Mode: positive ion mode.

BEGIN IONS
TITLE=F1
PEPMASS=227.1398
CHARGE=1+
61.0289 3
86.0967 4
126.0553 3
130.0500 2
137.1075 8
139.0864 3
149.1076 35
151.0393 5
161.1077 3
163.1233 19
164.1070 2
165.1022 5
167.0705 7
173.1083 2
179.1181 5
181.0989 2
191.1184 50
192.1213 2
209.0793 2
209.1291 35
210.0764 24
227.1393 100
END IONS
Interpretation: C11H19N2O3+; most likely C11H18N2O3 as [M+H]+. No structure assigned. Likely class: Diazines. RT 1.5 min.
Peak formulas, by exact mass: 227.1393 = precursor; 209.1291 = C11H17N2O2+ loss of H2O; 191.1184 = C11H15N2O+ loss of 2 H2O; 179.1181 = C10H15N2O+ loss of CH4O2; 173.1083 = C11H13N2+ loss of 3 H2O; 167.0705 = C9H11O3+ loss of C2H8N2; 165.1022 = C9H13N2O+ loss of C2H6O2; 164.1070 = C10H14NO+ loss of CH5NO2; 163.1233 = C10H15N2+ loss of CH2O2 + H2O; 161.1077 = C10H13N2+ loss of CH6O3; 149.1076 = C9H13N2+ loss of C2H6O3; 139.0864 = C7H11N2O+ loss of C4H8O2; 137.1075 = C8H13N2+ loss of C3H6O3; 130.0500 = C5H8NO3+ loss of C6H11N; 126.0553 = C6H8NO2+; 86.0967 = C5H12N+; 61.0289 = C2H5O2+
Chance of each structure for C11H18N2O3 [M+H]+: 12% Cc1nc(C)c(CC(O)C(O)CO)nc1C (in silico); 88% not listed

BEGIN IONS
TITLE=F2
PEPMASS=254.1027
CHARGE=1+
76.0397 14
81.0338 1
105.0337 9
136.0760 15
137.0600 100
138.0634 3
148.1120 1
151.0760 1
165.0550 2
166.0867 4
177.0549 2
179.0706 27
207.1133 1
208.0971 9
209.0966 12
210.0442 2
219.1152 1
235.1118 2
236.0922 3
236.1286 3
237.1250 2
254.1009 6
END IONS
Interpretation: C12H16NO5+; most likely C12H15NO5 as [M+H]+. No structure assigned. Likely class: Carboxylic acids and derivatives. RT 1.6 min.
Peak formulas, by exact mass: 254.1009 = precursor; 208.0971 = C11H14NO3+ loss of CH2O2; 179.0706 = C10H11O3+ loss of C2H5NO2; 166.0867 = C9H12NO2+ loss of C3H4O3; 137.0600 = C8H9O2+; 136.0760 = C8H10NO+; 105.0337 = C7H5O+; 76.0397 = C2H6NO2+

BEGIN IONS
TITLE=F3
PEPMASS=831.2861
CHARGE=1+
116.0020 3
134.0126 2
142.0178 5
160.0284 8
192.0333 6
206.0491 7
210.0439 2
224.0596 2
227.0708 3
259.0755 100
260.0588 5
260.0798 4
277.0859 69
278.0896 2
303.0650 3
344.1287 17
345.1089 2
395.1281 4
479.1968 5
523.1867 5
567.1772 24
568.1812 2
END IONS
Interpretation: Unassigned. RT 1.6 min.

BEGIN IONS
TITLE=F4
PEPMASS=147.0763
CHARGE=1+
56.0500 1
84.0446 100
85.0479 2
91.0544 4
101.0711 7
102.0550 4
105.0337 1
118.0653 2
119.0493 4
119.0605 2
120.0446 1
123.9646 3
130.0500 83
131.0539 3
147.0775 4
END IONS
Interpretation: [M+H]+ of Glutamine (C5H10N2O3); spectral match. NC(=O)CCC(N)C(=O)O. Compound class: Organic acids and derivatives / Carboxylic acids and derivatives. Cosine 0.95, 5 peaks. RT 1.7 min.
Peak formulas, by exact mass: 147.0775 = precursor; 130.0500 = C5H8NO3+ loss of NH3; 102.0550 = C4H8NO2+ loss of CH3NO; 101.0711 = C4H9N2O+ loss of CH2O2; 84.0446 = C4H6NO+ loss of CH5NO2; 56.0500 = C3H6N+ loss of C2H5NO3

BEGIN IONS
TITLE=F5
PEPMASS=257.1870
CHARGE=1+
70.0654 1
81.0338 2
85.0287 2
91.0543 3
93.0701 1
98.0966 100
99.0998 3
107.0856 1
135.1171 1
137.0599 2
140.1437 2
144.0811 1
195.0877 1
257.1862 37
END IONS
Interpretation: C13H25N2O3+; most likely C13H24N2O3 as [M+H]+. No structure assigned. Likely class: Carboxylic acids and derivatives. RT 1.7 min.
Peak formulas, by exact mass: 257.1862 = precursor; 98.0966 = C6H12N+

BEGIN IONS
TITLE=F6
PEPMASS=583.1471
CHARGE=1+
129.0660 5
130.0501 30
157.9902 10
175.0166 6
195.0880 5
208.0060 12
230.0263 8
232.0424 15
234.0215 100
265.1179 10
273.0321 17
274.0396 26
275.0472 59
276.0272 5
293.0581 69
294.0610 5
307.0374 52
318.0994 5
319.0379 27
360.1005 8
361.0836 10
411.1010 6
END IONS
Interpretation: No confident match or formula. RT 1.7 min.

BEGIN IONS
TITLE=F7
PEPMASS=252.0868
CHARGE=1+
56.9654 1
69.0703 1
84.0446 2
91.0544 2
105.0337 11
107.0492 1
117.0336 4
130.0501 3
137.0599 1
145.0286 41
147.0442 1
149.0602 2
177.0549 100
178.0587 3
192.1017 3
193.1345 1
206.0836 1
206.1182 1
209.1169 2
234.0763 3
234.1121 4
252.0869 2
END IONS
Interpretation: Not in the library, but it fragments like Ferulamide (COc1cc(C=CC(N)=O)ccc1O) offset by +58.0055 = +C2H2O2. 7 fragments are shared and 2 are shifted. Ion C12H14NO5+, neutral C12H13NO5. The scaffold is a hypothesis. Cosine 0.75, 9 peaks. RT 1.8 min.
Peak formulas, by exact mass: 252.0869 = precursor; 177.0549 = C10H9O3+ loss of C2H5NO2; 149.0602 = C9H9O2+; 147.0442 = C9H7O2+; 145.0286 = C9H5O2+; 137.0599 = C8H9O2+; 117.0336 = C8H5O+; 107.0492 = C7H7O+; 105.0337 = C7H5O+; 91.0544 = C7H7+

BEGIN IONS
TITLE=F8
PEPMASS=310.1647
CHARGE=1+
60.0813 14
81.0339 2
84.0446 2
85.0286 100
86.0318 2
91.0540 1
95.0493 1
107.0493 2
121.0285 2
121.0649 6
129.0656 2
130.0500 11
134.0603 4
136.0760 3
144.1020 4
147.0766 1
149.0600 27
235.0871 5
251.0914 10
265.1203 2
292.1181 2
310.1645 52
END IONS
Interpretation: Composition C16H24NO5+; not identified further. RT 1.9 min.
Peak formulas, by exact mass: 310.1645 = precursor; 251.0914 = C13H15O5+ loss of C3H9N; 149.0600 = C9H9O2+; 130.0500 = C5H8NO3+; 121.0649 = C8H9O+; 85.0286 = C4H5O2+; 60.0813 = C3H10N+

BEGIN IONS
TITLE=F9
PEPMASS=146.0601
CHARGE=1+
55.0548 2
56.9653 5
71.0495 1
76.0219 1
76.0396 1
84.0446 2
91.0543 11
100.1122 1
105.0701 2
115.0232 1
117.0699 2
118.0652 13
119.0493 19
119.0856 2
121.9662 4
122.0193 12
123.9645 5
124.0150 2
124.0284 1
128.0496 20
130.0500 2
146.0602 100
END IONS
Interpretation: Composition C9H8NO+; not identified further. RT 1.9 min.
Peak formulas, by exact mass: 146.0602 = precursor; 128.0496 = C9H6N+ loss of H2O; 119.0493 = C8H7O+ loss of HCN; 118.0652 = C8H8N+ loss of CO; 91.0543 = C7H7+ loss of C2HNO

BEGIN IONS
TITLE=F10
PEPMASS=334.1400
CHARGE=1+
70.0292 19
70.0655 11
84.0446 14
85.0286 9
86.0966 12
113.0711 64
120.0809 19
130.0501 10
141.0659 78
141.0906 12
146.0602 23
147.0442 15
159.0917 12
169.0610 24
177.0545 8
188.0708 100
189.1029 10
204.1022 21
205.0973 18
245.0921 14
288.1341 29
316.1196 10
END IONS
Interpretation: C16H20N3O5+; most likely C16H19N3O5 as [M+H]+. No structure assigned. RT 1.9 min.
Peak formulas, by exact mass: 288.1341 = C15H18N3O3+ loss of CH2O2; 245.0921 = C13H13N2O3+ loss of C3H7NO2; 205.0973 = C11H13N2O2+; 204.1022 = C12H14NO2+; 189.1029 = C11H13N2O+; 188.0708 = C11H10NO2+; 177.0545 = C10H9O3+; 169.0610 = C7H9N2O3+; 159.0917 = C10H11N2+; 147.0442 = C9H7O2+; 146.0602 = C9H8NO+; 141.0906 = C8H13O2+; 141.0659 = C6H9N2O2+; 130.0501 = C5H8NO3+; 120.0809 = C8H10N+; 113.0711 = C5H9N2O+; 86.0966 = C5H12N+; 85.0286 = C4H5O2+; 84.0446 = C4H6NO+; 70.0655 = C4H8N+; 70.0292 = C3H4NO+

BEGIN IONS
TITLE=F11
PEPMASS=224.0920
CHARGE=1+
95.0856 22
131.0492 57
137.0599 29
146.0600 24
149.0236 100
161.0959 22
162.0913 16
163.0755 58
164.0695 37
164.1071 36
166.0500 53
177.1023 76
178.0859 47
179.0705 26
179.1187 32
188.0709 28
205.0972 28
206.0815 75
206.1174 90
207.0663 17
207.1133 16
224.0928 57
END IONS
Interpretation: Composition C11H14NO4+; not identified further. RT 1.9 min.
Peak formulas, by exact mass: 224.0928 = precursor; 207.0663 = C11H11O4+ loss of NH3; 206.0815 = C11H12NO3+ loss of H2O; 188.0709 = C11H10NO2+ loss of 2 H2O; 179.0705 = C10H11O3+ loss of CH3NO; 178.0859 = C10H12NO2+ loss of CH2O2; 166.0500 = C8H8NO3+ loss of C3H6O; 163.0755 = C10H11O2+ loss of CH3NO2; 162.0913 = C10H12NO+ loss of CH2O3; 149.0236 = C8H5O3+ loss of C3H9NO; 146.0600 = C9H8NO+ loss of C2H6O3; 137.0599 = C8H9O2+ loss of C3H5NO2; 131.0492 = C9H7O+ loss of C2H7NO3; 95.0856 = C7H11+

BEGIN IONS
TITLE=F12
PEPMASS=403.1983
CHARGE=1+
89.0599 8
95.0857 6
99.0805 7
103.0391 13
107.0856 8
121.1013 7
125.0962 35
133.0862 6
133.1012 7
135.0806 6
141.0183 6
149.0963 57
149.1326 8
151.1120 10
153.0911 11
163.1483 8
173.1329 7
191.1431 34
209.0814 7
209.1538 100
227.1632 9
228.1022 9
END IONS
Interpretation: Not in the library, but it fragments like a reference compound (CC(=O)CCC1=C(C)C(OC2OC(CO)C(O)C(O)C2O)C(O)CC1(C)C) offset by +13.9793 = +O -H2. 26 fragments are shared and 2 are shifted. Formula C19H30O9, [M+H]+. The scaffold is a hypothesis. RT 2.0 min.
Peak formulas, by exact mass: 227.1632 = C13H23O3+; 209.1538 = C13H21O2+; 191.1431 = C13H19O+; 173.1329 = C13H17+; 163.1483 = C12H19+; 153.0911 = C9H13O2+; 151.1120 = C10H15O+; 149.1326 = C11H17+; 149.0963 = C10H13O+; 141.0183 = C6H5O4+; 135.0806 = C9H11O+; 133.1012 = C10H13+; 125.0962 = C8H13O+; 121.1013 = C9H13+; 107.0856 = C8H11+; 99.0805 = C6H11O+; 95.0857 = C7H11+

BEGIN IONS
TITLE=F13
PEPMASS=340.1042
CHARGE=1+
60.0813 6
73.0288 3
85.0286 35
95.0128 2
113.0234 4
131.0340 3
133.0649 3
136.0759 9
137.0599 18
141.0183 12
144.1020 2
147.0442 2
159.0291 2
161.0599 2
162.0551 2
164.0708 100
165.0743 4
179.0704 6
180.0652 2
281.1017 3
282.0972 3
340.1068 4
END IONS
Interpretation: C15H18NO8+; most likely C15H17NO8 as [M+H]+. No structure assigned. Likely class: Organooxygen compounds. RT 2.0 min.
Peak formulas, by exact mass: 340.1068 = precursor; 179.0704 = C10H11O3+; 164.0708 = C9H10NO2+; 141.0183 = C6H5O4+; 137.0599 = C8H9O2+; 136.0759 = C8H10NO+; 113.0234 = C5H5O3+; 85.0286 = C4H5O2+; 60.0813 = C3H10N+
Chance of each structure for C15H17NO8 [M+H]+: 26% O=C1CCc2cc(OC3OC(C(=O)O)C(O)C(O)C3O)ccc2N1; 4% C=CC(=O)Nc1ccc(OC2OC(C(=O)O)C(O)C(O)C2O)cc1; 4% 5-Hydroxy-6-methoxyindole glucuronide, COc1cc2[nH]ccc2cc1OC1OC(C(=O)O)C(O)C(O)C1O; 66% not listed

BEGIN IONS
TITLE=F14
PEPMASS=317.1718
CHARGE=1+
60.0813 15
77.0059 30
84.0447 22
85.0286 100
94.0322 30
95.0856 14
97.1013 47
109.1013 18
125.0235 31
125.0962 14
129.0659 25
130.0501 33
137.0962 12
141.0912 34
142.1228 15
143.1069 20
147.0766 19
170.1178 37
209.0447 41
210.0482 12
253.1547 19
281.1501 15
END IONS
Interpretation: C14H25N2O6+; most likely C14H24N2O6 as [M+H]+. No structure assigned. Likely class: Carboxylic acids and derivatives. RT 2.0 min.
Peak formulas, by exact mass: 281.1501 = C14H21N2O4+ loss of 2 H2O; 253.1547 = C13H21N2O3+ loss of CH2O2 + H2O; 170.1178 = C9H16NO2+; 147.0766 = C5H11N2O3+; 143.1069 = C8H15O2+; 142.1228 = C8H16NO+; 141.0912 = C8H13O2+; 137.0962 = C9H13O+; 130.0501 = C5H8NO3+; 129.0659 = C5H9N2O2+; 125.0962 = C8H13O+; 125.0235 = C6H5O3+; 109.1013 = C8H13+; 97.1013 = C7H13+; 95.0856 = C7H11+; 85.0286 = C4H5O2+; 84.0447 = C4H6NO+; 60.0813 = C3H10N+

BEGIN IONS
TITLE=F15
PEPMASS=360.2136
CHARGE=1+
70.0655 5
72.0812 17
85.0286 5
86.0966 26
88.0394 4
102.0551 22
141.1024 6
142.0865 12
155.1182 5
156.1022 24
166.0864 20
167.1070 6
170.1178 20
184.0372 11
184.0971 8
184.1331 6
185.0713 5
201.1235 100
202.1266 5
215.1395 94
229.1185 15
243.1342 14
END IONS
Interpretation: C16H30N3O6+; most likely C16H29N3O6 as [M+H]+. No structure assigned. RT 2.1 min.
Peak formulas, by exact mass: 243.1342 = C11H19N2O4+; 229.1185 = C10H17N2O4+; 215.1395 = C10H19N2O3+; 201.1235 = C9H17N2O3+; 185.0713 = C11H9N2O+; 184.1331 = C10H18NO2+; 184.0971 = C9H14NO3+; 184.0372 = C8H8O5+•; 170.1178 = C9H16NO2+; 167.1070 = C10H15O2+; 166.0864 = C9H12NO2+; 156.1022 = C8H14NO2+; 155.1182 = C8H15N2O+; 142.0865 = C7H12NO2+; 141.1024 = C7H13N2O+; 102.0551 = C4H8NO2+; 88.0394 = C3H6NO2+; 86.0966 = C5H12N+; 85.0286 = C4H5O2+; 72.0812 = C4H10N+; 70.0655 = C4H8N+

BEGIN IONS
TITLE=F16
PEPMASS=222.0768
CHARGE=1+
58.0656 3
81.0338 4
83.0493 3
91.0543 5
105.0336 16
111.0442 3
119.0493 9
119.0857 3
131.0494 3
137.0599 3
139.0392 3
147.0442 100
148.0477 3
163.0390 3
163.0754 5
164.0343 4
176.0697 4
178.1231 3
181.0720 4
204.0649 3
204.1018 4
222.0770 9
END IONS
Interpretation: Composition C11H12NO4+; not identified further. RT 2.1 min.
Peak formulas, by exact mass: 222.0770 = precursor; 164.0343 = C8H6NO3+ loss of C3H6O; 163.0754 = C10H11O2+ loss of CHNO2; 147.0442 = C9H7O2+ loss of C2H5NO2; 119.0493 = C8H7O+; 105.0336 = C7H5O+; 91.0543 = C7H7+; 81.0338 = C5H5O+

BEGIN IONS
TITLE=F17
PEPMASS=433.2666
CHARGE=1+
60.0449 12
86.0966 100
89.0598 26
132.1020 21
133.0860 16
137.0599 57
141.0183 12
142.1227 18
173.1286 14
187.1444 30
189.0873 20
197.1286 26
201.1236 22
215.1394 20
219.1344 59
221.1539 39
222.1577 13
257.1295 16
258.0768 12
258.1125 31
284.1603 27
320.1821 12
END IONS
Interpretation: C19H37N4O7+; most likely C19H36N4O7 as [M+H]+. No structure assigned. RT 2.1 min.
Peak formulas, by exact mass: 320.1821 = C13H26N3O6+; 284.1603 = C13H22N3O4+; 221.1539 = C14H21O2+; 219.1344 = C9H19N2O4+; 215.1394 = C10H19N2O3+; 201.1236 = C9H17N2O3+; 197.1286 = C10H17N2O2+; 189.0873 = C7H13N2O4+; 187.1444 = C9H19N2O2+; 173.1286 = C8H17N2O2+; 142.1227 = C8H16NO+; 141.0183 = C6H5O4+; 137.0599 = C8H9O2+; 133.0860 = C6H13O3+; 132.1020 = C6H14NO2+; 89.0598 = C4H9O2+; 86.0966 = C5H12N+; 60.0449 = C2H6NO+

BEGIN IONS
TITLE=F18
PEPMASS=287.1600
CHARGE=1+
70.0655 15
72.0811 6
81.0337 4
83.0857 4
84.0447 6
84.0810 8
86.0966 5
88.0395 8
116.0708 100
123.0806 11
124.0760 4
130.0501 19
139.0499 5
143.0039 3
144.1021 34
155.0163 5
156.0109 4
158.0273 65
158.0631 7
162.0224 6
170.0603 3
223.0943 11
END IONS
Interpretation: C13H23N2O5+; most likely C13H22N2O5 as [M+H]+. No structure assigned. Likely class: Carboxylic acids and derivatives. RT 2.2 min.
Peak formulas, by exact mass: 144.1021 = C7H14NO2+; 139.0499 = C6H7N2O2+; 130.0501 = C5H8NO3+; 124.0760 = C7H10NO+; 123.0806 = C8H11O+; 116.0708 = C5H10NO2+; 88.0395 = C3H6NO2+; 86.0966 = C5H12N+; 84.0810 = C5H10N+; 84.0447 = C4H6NO+; 72.0811 = C4H10N+; 70.0655 = C4H8N+
Chance of each structure for C13H22N2O5 [M+H]+: 13% CC(O)C(=O)NC(C(=O)N1CCCC1C(=O)O)C(C)C (in silico); 87% not listed

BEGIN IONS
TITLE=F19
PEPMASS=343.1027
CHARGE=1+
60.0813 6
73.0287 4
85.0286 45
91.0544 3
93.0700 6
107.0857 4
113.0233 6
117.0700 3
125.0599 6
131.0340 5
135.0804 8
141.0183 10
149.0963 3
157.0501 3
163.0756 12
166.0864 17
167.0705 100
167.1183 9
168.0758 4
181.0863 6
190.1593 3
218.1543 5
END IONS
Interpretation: C15H19O9+; most likely C15H18O9 as [M+H]+. No structure assigned. RT 2.2 min.
Peak formulas, by exact mass: 181.0863 = C10H13O3+; 167.0705 = C9H11O3+; 163.0756 = C10H11O2+; 141.0183 = C6H5O4+; 135.0804 = C9H11O+; 131.0340 = C5H7O4+; 125.0599 = C7H9O2+; 113.0233 = C5H5O3+; 107.0857 = C8H11+; 93.0700 = C7H9+; 85.0286 = C4H5O2+

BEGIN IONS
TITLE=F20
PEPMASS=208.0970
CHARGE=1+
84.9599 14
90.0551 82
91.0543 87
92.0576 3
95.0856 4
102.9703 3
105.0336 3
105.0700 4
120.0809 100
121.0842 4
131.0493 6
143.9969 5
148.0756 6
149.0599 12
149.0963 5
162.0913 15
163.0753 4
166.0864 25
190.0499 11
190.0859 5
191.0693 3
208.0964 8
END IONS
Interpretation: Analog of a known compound (O=C(Cc1ccccc1)NC(Cc1ccccc1)C(=O)O); mass difference -76.0313, -C6H4. 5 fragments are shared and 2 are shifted. Formula C11H13NO3, [M+H]+. The scaffold is a hypothesis. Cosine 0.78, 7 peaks. RT 2.3 min.
Peak formulas, by exact mass: 208.0964 = precursor; 166.0864 = C9H12NO2+ loss of C2H2O; 162.0913 = C10H12NO+ loss of CH2O2; 149.0599 = C9H9O2+ loss of C2H5NO; 131.0493 = C9H7O+ loss of C2H7NO2; 120.0809 = C8H10N+ loss of C3H4O3; 91.0543 = C7H7+; 90.0551 = C3H8NO2+

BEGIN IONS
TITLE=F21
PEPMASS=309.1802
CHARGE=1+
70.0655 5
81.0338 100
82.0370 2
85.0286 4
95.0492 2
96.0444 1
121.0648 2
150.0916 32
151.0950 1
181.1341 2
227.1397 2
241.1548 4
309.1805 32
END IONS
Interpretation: C16H25N2O4+; most likely C16H24N2O4 as [M+H]+. No structure assigned. Likely class: Carboxylic acids and derivatives. RT 2.3 min.
Peak formulas, by exact mass: 309.1805 = precursor; 241.1548 = C12H21N2O3+ loss of C4H4O; 150.0916 = C9H12NO+; 81.0338 = C5H5O+; 70.0655 = C4H8N+
Chance of each structure for C16H24N2O4 [M+H]+: 7% CCC(C)C(NC(=O)C1CCCN1Cc1ccco1)C(=O)O (in silico); 4% CC(C)CC(NC(=O)C1CCCN1Cc1ccco1)C(=O)O (in silico); 89% not listed

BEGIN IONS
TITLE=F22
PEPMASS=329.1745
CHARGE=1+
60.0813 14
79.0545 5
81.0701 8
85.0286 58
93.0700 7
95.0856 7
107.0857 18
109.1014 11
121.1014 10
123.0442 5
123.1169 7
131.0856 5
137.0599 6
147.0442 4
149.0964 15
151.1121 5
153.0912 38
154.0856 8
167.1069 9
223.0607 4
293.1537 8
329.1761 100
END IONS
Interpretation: Composition C20H25O4+; not identified further. RT 2.3 min.
Peak formulas, by exact mass: 329.1761 = precursor; 293.1537 = C20H21O2+ loss of 2 H2O; 167.1069 = C10H15O2+; 153.0912 = C9H13O2+; 151.1121 = C10H15O+; 149.0964 = C10H13O+; 147.0442 = C9H7O2+; 137.0599 = C8H9O2+; 131.0856 = C10H11+; 123.1169 = C9H15+; 123.0442 = C7H7O2+; 121.1014 = C9H13+; 109.1014 = C8H13+; 107.0857 = C8H11+; 95.0856 = C7H11+; 93.0700 = C7H9+; 85.0286 = C4H5O2+; 81.0701 = C6H9+; 79.0545 = C6H7+

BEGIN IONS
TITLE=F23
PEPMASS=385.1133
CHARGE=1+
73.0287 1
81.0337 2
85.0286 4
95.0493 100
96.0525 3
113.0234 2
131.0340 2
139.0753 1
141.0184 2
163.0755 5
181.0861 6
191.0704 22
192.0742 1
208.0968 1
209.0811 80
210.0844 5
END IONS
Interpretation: Composition C17H21O10+; not identified further. RT 2.3 min.
Peak formulas, by exact mass: 209.0811 = C11H13O4+; 191.0704 = C11H11O3+; 181.0861 = C10H13O3+; 163.0755 = C10H11O2+; 95.0493 = C6H7O+; 85.0286 = C4H5O2+

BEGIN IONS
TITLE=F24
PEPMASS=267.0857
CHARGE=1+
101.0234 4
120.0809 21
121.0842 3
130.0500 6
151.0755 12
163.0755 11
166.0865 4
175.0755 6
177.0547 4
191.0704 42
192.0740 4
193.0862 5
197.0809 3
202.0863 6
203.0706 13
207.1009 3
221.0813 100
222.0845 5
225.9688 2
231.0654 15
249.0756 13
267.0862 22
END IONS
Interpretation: Ion C13H15O6+; neutral C13H14O6, RDBE 7; structure open. RT 2.3 min.
Peak formulas, by exact mass: 267.0862 = precursor; 249.0756 = C13H13O5+ loss of H2O; 231.0654 = C13H11O4+ loss of 2 H2O; 221.0813 = C12H13O4+ loss of CH2O2; 203.0706 = C12H11O3+ loss of CH2O2 + H2O; 193.0862 = C11H13O3+ loss of C2H2O3; 191.0704 = C11H11O3+ loss of C2H4O3; 175.0755 = C11H11O2+ loss of C2H4O4; 163.0755 = C10H11O2+; 151.0755 = C9H11O2+

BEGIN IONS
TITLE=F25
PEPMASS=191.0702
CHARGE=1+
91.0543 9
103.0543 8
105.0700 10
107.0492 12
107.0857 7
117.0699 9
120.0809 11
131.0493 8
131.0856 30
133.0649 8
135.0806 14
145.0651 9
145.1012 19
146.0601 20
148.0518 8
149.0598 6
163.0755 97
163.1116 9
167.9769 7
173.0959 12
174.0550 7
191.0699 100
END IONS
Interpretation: Precursor ion composition C11H11O3+; no structure assigned. May be an in-source fragment of F23. RT 2.3 min.
Peak formulas, by exact mass: 191.0699 = precursor; 163.0755 = C10H11O2+ loss of CO; 149.0598 = C9H9O2+ loss of C2H2O; 145.0651 = C10H9O+ loss of CH2O2; 135.0806 = C9H11O+ loss of C2O2; 133.0649 = C9H9O+ loss of C2H2O2; 131.0493 = C9H7O+ loss of C2H4O2; 117.0699 = C9H9+ loss of C2H2O3; 107.0857 = C8H11+ loss of C3O3; 107.0492 = C7H7O+ loss of C4H4O2; 105.0700 = C8H9+ loss of C3H2O3; 103.0543 = C8H7+ loss of C3H4O3; 91.0543 = C7H7+

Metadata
Organism or sample type: Homo sapiens
Mass spectrometer: Q Exactive
This injection: clinical group: healthy; method: C18 positive ESI, Q Exactive; material: urine; extract: methanol
Data set: Amerindians UrbanizationGradient
